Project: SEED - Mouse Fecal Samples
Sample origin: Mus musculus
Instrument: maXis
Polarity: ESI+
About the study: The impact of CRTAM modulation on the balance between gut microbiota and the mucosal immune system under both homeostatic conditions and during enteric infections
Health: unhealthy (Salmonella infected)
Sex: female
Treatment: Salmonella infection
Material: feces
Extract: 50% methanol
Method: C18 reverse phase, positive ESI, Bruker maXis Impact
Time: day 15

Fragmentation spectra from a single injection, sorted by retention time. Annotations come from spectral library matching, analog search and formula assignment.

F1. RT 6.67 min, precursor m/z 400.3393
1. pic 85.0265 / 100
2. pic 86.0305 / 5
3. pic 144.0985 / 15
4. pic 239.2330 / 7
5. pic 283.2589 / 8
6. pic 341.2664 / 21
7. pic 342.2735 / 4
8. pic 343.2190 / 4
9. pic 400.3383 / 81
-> Fragment formulas: 341.2664 C20H37O4+, 85.0265 C4H5O2+. The ion is C23H46NO4+. Class: Fatty Acyls.

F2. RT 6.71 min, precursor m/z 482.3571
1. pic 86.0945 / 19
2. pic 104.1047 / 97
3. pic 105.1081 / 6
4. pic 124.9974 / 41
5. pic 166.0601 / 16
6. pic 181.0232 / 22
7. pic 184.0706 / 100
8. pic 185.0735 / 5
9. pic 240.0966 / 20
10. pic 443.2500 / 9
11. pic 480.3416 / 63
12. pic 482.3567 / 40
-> Assigned ions: 184.0706 C5H15NO4P+, 104.1047 C5H14NO+. Level 3: C24H52NO6P | [M+H]+ | LPC O-16:0 or isomer. Class: ether lysophosphatidylcholine.

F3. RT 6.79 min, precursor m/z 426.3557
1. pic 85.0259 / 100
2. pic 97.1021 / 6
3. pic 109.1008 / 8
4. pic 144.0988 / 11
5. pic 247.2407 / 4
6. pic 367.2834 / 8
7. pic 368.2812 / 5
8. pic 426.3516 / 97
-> Fragments: 367.2834 C22H39O4+, 109.1008 C8H13+, 85.0259 C4H5O2+. The ion is C25H48NO4+. Class: Fatty Acyls.

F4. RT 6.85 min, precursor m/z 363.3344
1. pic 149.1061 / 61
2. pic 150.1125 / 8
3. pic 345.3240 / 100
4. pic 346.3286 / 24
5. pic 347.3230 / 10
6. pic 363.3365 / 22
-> Fragments: 345.3240 C23H41N2+, 149.1061 C9H13N2+. C23H43N2O+; most likely C23H42N2O as [M+H]+. No structure assigned.

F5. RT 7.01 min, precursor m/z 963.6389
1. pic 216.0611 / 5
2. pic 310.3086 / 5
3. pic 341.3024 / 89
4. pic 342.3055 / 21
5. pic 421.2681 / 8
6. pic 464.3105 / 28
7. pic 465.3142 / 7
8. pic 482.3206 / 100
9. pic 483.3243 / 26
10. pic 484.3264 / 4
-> Fragments: 310.3086 C20H40NO+, 216.0611 C5H15NO6P+. The ion is C46H97N2O14P2+. Class: Glycerophospholipids.

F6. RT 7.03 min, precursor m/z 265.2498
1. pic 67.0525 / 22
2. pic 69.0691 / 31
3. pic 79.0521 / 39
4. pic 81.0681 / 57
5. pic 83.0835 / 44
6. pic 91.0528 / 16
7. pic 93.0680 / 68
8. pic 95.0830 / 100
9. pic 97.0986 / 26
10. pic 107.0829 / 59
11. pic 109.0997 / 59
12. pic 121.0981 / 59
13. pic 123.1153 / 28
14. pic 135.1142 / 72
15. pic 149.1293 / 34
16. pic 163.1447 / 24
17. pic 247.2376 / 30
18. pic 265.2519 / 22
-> The ion is C18H33O+.

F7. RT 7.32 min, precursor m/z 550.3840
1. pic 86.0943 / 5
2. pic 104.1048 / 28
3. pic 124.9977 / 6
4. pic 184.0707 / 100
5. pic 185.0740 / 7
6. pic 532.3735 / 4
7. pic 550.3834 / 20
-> Assigned ions: 532.3735 C28H55NO6P+, 184.0707 C5H15NO4P+, 124.9977 C2H6O4P+, 104.1048 C5H14NO+, 86.0943 C5H12N+. [M+H]+ of LPC 20:1, C28H56NO7P (rule-based lipid annotation).

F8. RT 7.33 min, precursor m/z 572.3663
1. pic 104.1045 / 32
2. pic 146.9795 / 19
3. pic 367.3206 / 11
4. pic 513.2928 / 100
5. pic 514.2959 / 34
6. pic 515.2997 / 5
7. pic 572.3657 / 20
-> Fragments: 513.2928 C25H47NaO7P+, 146.9795 C2H5NaO4P+, 104.1045 C5H14NO+. C28H56NNaO7P+; most likely C28H56NO7P as [M+Na]+. No structure assigned. Class: Glycerophospholipids.

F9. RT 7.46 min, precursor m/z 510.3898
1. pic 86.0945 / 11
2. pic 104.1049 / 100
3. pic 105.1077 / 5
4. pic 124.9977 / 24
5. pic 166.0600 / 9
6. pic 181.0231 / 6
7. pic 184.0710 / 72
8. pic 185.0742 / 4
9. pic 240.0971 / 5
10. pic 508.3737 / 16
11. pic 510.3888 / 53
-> Diagnostic: 184.0710 phosphocholine head group, 104.1049 choline. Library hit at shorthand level: LPC O-18:0 | C26H56NO6P | [M+H]+. The spectrum gives chain length, not branching or attachment site. Class: ether lysophosphatidylcholine.

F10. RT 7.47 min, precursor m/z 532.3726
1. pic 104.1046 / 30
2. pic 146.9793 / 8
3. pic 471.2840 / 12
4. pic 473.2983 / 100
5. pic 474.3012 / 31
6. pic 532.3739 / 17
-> Main product ions: 473.2983 C23H47NaO6P+, 146.9793 C2H5NaO4P+, 104.1046 C5H14NO+. [M+Na]+ of LPC O-18:0, C26H56NO6P; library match, given at the level the spectrum supports. Class: ether lysophosphatidylcholine.

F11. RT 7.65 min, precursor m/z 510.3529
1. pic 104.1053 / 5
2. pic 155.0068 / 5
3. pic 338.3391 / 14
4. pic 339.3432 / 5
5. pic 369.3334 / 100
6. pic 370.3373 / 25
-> lysophosphatidylethanolamine; LPE 20:0; C25H52NO7P; [M+H]+.

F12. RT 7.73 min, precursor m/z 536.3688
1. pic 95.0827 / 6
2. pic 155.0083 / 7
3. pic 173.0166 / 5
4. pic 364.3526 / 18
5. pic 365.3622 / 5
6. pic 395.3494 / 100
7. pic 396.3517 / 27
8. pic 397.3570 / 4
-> Peaks explained: 395.3494 C25H47O3+, 364.3526 C24H46NO+. Fragments are those of a lysophosphatidylethanolamine. Mass fits LPE 22:1, C27H54NO7P, as [M+H]+.

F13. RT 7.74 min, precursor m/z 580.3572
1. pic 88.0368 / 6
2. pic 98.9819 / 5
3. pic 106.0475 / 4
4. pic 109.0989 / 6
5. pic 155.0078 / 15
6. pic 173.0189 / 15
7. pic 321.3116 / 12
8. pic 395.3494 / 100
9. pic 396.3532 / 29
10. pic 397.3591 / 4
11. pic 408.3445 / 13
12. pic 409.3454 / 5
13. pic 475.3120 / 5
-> Fragments: 408.3445 C25H46NO3+, 395.3494 C25H47O3+, 321.3116 C22H41O+, 173.0189 C3H10O6P+, 155.0078 C3H8O5P+, 88.0368 C3H6NO2+. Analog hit: LPS 18:1 | [M+H]+ | delta +56.0626 | +C4H8. (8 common, 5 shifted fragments) Likely C28H54NO9P, observed as [M+H]+. Most simply C4H8 more (longer chain), position undetermined. The formula is firmer than the structure.

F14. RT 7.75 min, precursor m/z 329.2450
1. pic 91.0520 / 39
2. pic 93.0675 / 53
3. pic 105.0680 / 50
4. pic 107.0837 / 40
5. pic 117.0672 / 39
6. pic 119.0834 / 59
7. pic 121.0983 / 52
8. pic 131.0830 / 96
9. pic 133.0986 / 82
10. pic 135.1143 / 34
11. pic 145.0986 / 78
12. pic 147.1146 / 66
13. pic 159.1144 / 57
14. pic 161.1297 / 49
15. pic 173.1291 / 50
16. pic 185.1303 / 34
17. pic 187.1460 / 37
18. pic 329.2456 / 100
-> Peaks explained: 133.0986 C10H13+, 131.0830 C10H11+. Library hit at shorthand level: FA 22:6 | C22H32O2 | [M+H]+. (fatty acid)

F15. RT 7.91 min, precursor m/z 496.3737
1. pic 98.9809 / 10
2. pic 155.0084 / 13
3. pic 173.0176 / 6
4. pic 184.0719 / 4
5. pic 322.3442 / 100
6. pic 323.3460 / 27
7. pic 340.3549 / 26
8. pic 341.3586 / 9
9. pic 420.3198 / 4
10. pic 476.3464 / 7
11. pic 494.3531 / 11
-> Fragment formulas: 340.3549 C22H46NO+, 322.3442 C22H44N+. C25H55NO6P+; most likely C25H54NO6P as [M+H]+. No structure assigned. Class: Glycerophospholipids.

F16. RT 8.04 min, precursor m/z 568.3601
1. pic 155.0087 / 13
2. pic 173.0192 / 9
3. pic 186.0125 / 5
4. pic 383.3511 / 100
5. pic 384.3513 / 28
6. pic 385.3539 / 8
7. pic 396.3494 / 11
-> Main product ions: 383.3511 C24H47O3+, 173.0192 C3H10O6P+, 155.0087 C3H8O5P+. The ion is C27H55NO9P+. Class: Glycerophospholipids.

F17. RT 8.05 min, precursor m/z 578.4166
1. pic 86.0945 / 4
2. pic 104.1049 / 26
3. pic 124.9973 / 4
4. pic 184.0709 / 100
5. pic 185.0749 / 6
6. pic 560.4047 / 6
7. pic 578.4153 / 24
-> Fragment formulas: 560.4047 C30H59NO6P+, 184.0709 C5H15NO4P+, 104.1049 C5H14NO+. Fragments are those of a lysophosphatidylcholine. Mass fits LPC 22:1, C30H60NO7P, as [M+H]+.

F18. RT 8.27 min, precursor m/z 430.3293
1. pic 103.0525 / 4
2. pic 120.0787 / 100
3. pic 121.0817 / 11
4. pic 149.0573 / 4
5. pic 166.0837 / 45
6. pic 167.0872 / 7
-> Fragment formulas: 166.0837 C9H12NO2+, 149.0573 C9H9O2+. C27H44NO3+; most likely C27H43NO3 as [M+H]+. No structure assigned. Class: Carboxylic acids and derivatives.

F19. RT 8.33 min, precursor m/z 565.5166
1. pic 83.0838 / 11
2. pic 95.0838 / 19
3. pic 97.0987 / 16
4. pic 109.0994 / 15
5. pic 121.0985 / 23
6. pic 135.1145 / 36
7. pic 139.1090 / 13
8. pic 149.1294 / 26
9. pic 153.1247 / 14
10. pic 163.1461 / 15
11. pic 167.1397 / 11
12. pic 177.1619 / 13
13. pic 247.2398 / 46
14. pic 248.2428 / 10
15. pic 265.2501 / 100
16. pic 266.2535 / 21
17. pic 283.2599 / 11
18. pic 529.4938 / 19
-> Fragments: 265.2501 C18H33O+, 247.2398 C18H31+, 135.1145 C10H15+. The ion is C36H69O4+. Class: Fatty Acyls.

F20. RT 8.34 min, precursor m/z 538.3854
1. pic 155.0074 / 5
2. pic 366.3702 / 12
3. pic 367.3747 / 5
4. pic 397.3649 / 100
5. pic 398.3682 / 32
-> Fragments: 397.3649 C25H49O3+, 366.3702 C24H48NO+, 155.0074 C3H8O5P+. Lipid: LPE 22:0 (C27H56NO7P, [M+H]+).

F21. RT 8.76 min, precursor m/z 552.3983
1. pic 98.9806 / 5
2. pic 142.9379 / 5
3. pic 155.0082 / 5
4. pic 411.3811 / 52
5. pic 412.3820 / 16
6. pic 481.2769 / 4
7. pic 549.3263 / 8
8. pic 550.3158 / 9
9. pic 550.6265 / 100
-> Fragment formulas: 411.3811 C26H51O3+, 155.0082 C3H8O5P+. Level 3: LPE 23:0 | C28H58NO7P | [M+H]+.

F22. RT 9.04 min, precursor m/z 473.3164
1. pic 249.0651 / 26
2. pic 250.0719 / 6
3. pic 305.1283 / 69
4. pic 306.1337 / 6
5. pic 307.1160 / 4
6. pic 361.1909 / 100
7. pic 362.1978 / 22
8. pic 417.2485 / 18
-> Fragment formulas: 361.1909 C21H30O3P+, 305.1283 C17H22O3P+. C29H46O3P+; most likely C29H45O3P as [M+H]+. No structure assigned. Class: Benzene and substituted derivatives.
Candidates for C29H45O3P [M+H]+, with the chance of each: CC(C)(C)c1ccc(OP(C)(=O)Oc2ccc(C(C)(C)C)cc2C(C)(C)C)c(C(C)(C)C)c1 25%; bis(2,4-ditert-butylphenyl) methyl phosphite, COP(Oc1ccc(C(C)(C)C)cc1C(C)(C)C)Oc1ccc(C(C)(C)C)cc1C(C)(C)C 14%; Cc1cc(C(C)(C)C)c(OP(O)Oc2ccc(C(C)(C)C)cc2C(C)(C)C)c(C(C)(C)C)c1 11%; something else 50%

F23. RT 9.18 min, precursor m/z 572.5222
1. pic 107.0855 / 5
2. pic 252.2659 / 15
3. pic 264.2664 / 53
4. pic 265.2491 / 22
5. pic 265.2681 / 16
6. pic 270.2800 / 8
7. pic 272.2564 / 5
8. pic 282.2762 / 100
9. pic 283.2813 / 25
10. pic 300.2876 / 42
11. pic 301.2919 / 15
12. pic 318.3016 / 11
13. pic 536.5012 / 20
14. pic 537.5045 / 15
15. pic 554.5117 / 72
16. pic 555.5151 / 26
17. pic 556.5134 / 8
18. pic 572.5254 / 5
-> Peaks explained: 554.5117 C34H68NO4+, 536.5012 C34H66NO3+, 300.2876 C18H38NO2+, 282.2762 C18H36NO+, 265.2491 C18H33O+, 264.2664 C18H34N+. The ion is C34H70NO5+.

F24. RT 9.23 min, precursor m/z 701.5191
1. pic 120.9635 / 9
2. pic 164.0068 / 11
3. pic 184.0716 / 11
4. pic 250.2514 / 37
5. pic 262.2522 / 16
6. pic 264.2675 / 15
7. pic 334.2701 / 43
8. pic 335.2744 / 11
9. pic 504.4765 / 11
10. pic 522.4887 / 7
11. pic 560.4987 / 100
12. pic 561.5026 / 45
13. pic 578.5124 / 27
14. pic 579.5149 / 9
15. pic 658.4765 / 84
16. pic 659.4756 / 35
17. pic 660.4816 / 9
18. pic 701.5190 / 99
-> The ion is C36H75N2NaO7P+. Class: Organic phosphoric acids and derivatives.

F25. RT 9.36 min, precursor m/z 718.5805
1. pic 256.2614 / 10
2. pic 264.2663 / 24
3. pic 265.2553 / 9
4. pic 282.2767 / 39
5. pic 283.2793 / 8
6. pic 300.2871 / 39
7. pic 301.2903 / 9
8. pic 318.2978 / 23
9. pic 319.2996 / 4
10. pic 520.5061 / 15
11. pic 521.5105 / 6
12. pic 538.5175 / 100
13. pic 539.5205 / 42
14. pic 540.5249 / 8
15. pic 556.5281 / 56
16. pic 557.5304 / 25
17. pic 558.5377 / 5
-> Fragments: 556.5281 C34H70NO4+, 538.5175 C34H68NO3+, 300.2871 C18H38NO2+, 282.2767 C18H36NO+. C40H80NO9+; most likely C40H79NO9 as [M+H]+. No structure assigned. Class: Fatty Acyls.

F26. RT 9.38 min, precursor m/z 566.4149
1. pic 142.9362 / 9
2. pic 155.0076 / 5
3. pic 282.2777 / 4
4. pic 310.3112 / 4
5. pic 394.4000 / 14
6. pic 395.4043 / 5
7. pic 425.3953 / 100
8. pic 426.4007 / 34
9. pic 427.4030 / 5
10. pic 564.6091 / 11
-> Fragment formulas: 425.3953 C27H53O3+, 394.4000 C26H52NO+, 310.3112 C20H40NO+, 282.2777 C18H36NO+, 155.0076 C3H8O5P+. Level 3: LPE 24:0 | C29H60NO7P | [M+H]+.

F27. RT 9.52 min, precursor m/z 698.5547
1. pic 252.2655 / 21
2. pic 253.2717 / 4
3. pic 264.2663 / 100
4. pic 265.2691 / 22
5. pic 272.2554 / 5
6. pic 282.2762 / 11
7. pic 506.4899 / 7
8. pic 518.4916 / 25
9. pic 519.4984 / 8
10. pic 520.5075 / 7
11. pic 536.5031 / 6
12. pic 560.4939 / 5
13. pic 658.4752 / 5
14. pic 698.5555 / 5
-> Main product ions: 518.4916 C34H64NO2+, 264.2663 C18H34N+. HexCer 18:1;O2/16:1, C40H75NO8, [M+H]+; hexosylceramide by its class-specific fragments.

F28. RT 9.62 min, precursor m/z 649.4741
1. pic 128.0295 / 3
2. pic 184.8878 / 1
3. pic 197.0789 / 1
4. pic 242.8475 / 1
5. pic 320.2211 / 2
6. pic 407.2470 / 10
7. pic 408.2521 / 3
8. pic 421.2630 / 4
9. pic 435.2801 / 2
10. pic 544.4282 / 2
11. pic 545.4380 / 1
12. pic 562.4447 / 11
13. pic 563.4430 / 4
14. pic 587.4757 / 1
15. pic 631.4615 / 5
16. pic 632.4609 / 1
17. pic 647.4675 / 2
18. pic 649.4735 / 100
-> Main product ions: 631.4615 C35H64N2NaO6+, 407.2470 C20H36N2NaO5+. C35H66N2NaO7+; most likely C35H66N2O7 as [M+Na]+. No structure assigned. Class: Carboxylic acids and derivatives.
Candidates for C35H66N2O7 [M+Na]+, with the chance of each: CCCCCCCCCCCCCCC(=O)OC(CCCCCCC)CCCCCCC(=O)NCC(=O)NC(CO)C(=O)O 9%; CC(C)CCCCCCCCCCCC(=O)OC(CCCCCCCCCC(C)C)CC(=O)NCC(=O)NC(CO)C(=O)O (in silico) 7%; NAGlySer 14:0/16:0, CCCCCCCCCCCCCC(=O)OC(CCCCCCCC)CCCCCCC(=O)NCC(=O)NC(CO)C(=O)O 7%; CC(C)CCCCCCCCCCC(=O)OC(CCCCCCCCCCC(C)C)CC(=O)NCC(=O)NC(CO)C(=O)O (in silico) 5%; something else 72%

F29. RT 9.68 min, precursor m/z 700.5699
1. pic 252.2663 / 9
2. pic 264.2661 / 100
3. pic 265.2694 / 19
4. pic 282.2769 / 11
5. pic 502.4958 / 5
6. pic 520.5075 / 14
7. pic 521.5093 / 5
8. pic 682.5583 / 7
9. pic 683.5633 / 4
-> Fragments: 520.5075 C34H66NO2+, 264.2661 C18H34N+. hexosylceramide; HexCer 18:1;O2/16:0; C40H77NO8; [M+H]+.
